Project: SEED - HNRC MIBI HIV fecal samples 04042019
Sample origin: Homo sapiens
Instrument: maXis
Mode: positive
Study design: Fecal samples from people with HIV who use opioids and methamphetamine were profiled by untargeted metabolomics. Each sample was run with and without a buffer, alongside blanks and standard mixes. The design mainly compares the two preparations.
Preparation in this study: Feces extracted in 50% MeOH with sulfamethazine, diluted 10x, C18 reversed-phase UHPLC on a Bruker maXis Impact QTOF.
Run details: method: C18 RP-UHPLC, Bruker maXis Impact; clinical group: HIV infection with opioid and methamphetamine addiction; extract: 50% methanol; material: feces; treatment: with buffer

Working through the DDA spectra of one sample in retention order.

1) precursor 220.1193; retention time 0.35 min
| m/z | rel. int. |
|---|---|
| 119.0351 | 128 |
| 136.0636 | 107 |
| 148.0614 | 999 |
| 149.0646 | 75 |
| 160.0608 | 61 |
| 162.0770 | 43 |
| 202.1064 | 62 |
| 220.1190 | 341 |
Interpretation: The ion is C10H14N5O+. (p = 1.00).
Peak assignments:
  119.0351: C5H3N4+
  136.0636: C7H8N2O+•
  148.0614: C6H6N5+ (C4H8O lost)
  160.0608: C7H6N5+ (C3H8O lost)
  162.0770: C7H8N5+ (C3H6O lost)
  220.1190: precursor

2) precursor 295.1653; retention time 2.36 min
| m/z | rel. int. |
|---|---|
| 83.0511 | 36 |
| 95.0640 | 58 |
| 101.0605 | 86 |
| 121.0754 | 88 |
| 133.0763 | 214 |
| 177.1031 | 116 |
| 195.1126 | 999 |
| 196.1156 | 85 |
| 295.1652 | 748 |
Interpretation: The ion is C15H23N2O4+. (p = 1.00).
Peak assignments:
  101.0605: C5H9O2+
  121.0754: C7H9N2+
  133.0763: C8H9N2+
  195.1126: C10H15N2O2+
  295.1652: precursor

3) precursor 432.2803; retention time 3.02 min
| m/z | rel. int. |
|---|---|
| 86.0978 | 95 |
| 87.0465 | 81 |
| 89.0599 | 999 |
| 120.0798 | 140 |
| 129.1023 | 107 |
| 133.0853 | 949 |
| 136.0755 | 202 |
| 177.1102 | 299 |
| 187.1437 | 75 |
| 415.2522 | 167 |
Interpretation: The ion is C18H42NO10+. (p = 1.00).
Peak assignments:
  89.0599: C4H9O2+
  133.0853: C6H13O3+
  415.2522: C18H39O10+ (NH3 lost)

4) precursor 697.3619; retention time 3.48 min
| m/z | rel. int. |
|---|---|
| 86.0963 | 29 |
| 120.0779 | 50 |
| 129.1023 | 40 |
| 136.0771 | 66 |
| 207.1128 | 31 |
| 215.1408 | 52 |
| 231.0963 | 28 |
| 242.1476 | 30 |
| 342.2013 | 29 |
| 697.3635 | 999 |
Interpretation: Level 4: C38H45FN8O4 | [M+H]+.
Peak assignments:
  86.0963: C5H12N+
  129.1023: C6H13N2O+
  136.0771: C5H11FNO2+
  215.1408: C8H16FN6+
  242.1476: C9H18N6O2+•
  342.2013: C14H26N6O4+•
  697.3635: precursor

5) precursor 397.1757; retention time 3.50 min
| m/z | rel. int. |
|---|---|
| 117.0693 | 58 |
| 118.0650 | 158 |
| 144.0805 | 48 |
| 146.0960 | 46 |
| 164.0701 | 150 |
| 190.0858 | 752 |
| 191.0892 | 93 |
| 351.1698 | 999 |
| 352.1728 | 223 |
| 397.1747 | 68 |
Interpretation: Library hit: Benazeprilat; C22H24N2O5; [M+H]+; O=C(O)CN1C(=O)C(NC(CCc2ccccc2)C(=O)O)CCc2ccccc21. No standard was run, so an isomer is possible.
Peak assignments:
  117.0693: C9H9+
  118.0650: C8H8N+
  144.0805: C10H10N+
  146.0960: C10H12N+
  164.0701: C9H10NO2+
  190.0858: C11H12NO2+
  351.1698: C21H23N2O3+ (CH2O2 lost)
  397.1747: precursor

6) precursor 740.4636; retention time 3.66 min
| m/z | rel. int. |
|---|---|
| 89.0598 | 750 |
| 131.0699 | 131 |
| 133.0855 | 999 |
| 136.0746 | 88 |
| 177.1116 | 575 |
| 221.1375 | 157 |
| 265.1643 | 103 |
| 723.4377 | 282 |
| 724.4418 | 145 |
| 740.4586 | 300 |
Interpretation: The ion is C32H70NO17+. (p = 0.99).
Peak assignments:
  89.0598: C4H9O2+
  131.0699: C6H11O3+
  133.0855: C6H13O3+
  177.1116: C8H17O4+
  221.1375: C10H21O5+
  265.1643: C12H25O6+
  723.4377: C32H67O17+ (NH3 lost)
  740.4586: precursor

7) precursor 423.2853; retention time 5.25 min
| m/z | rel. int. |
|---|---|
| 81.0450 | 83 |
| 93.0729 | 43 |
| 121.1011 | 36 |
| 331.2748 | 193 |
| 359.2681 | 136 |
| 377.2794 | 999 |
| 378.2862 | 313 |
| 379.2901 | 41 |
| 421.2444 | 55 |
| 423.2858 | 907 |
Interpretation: Likely formula C23H38N2O5 ([M+H]+, ion C23H39N2O5+). (p = 0.85).
Peak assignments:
  81.0450: C4H5N2+
  331.2748: C21H35N2O+ (C2H4O4 lost)
  359.2681: C22H35N2O2+ (CH2O2 + H2O lost)
  377.2794: C22H37N2O3+ (CH2O2 lost)
  378.2862: C22H38N2O3+•
  423.2858: precursor

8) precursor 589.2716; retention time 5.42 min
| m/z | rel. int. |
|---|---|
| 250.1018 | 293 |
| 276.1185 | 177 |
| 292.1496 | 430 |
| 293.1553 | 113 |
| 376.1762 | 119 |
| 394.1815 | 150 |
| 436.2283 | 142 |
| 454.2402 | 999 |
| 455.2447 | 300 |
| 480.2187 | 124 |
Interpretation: Likely formula C34H37FN2O6 ([M+H]+, ion C34H38FN2O6+). Likely class: Pyrroles. (p = 0.97).
Peak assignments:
  250.1018: C17H13FN+
  276.1185: C19H15FN+
  292.1496: C20H19FN+
  376.1762: C23H24N2O3+•
  394.1815: C24H25FNO3+
  436.2283: C27H31FNO3+
  480.2187: C28H31FNO5+
Chance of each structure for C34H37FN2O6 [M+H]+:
  0.06 COC(=O)CC(O)CC(O)CCn1c(-c2ccc(F)cc2)c(-c2ccccc2)c(C(=O)Nc2ccc(O)cc2)c1C(C)C (in silico)
  0.06 COC(=O)CC(O)CC(O)CCn1c(-c2ccc(F)cc2)c(-c2ccccc2)c(C(=O)Nc2ccccc2O)c1C(C)C (in silico)
  0.88 not listed

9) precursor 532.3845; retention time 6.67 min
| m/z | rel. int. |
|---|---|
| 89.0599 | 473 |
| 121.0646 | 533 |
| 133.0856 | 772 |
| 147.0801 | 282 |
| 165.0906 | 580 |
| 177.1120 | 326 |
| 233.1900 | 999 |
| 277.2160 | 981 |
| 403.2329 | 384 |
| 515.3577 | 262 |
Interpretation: The ion is C28H54NO8+. (p = 1.00).
Peak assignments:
  121.0646: C8H9O+
  147.0801: C10H11O+
  165.0906: C10H13O2+
  233.1900: C16H25O+
  277.2160: C18H29O2+
  403.2329: C20H35O8+
  515.3577: C28H51O8+ (NH3 lost)

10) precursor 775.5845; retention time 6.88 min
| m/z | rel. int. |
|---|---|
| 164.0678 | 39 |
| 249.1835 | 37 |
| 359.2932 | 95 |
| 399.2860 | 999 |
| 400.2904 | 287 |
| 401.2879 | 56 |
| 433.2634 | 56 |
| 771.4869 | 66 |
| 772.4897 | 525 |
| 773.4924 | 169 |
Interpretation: The ion is C48H80NaO6+. (p = 1.00).
Peak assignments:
  359.2932: C24H39O2+
  399.2860: C24H40NaO3+

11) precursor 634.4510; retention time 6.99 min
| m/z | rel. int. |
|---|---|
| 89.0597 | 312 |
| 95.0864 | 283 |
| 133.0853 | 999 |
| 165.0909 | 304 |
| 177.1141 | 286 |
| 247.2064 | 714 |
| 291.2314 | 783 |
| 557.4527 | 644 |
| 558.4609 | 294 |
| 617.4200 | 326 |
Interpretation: The ion is C33H64NO10+. (p = 1.00).
Peak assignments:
  89.0597: C4H9O2+
  133.0853: C6H13O3+
  165.0909: C10H13O2+
  177.1141: C11H15NO+•
  291.2314: C19H31O2+

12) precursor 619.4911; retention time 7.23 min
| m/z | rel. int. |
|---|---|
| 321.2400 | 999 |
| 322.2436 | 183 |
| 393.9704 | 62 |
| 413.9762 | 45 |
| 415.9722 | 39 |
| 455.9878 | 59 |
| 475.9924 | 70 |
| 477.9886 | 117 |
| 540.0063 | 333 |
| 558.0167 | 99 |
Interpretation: The ion is C36H68NaO6+. (p = 0.90).
Peak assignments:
  321.2400: C18H34NaO3+

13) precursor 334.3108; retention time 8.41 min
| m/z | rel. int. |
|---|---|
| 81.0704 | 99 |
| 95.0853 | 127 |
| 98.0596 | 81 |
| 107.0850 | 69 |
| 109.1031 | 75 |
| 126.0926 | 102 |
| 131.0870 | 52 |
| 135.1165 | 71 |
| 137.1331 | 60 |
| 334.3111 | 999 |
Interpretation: The ion is C22H40NO+. (p = 0.96).
Peak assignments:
  81.0704: C6H9+
  95.0853: C7H11+
  98.0596: C5H8NO+
  107.0850: C8H11+
  135.1165: C10H15+
  137.1331: C10H17+
  334.3111: precursor
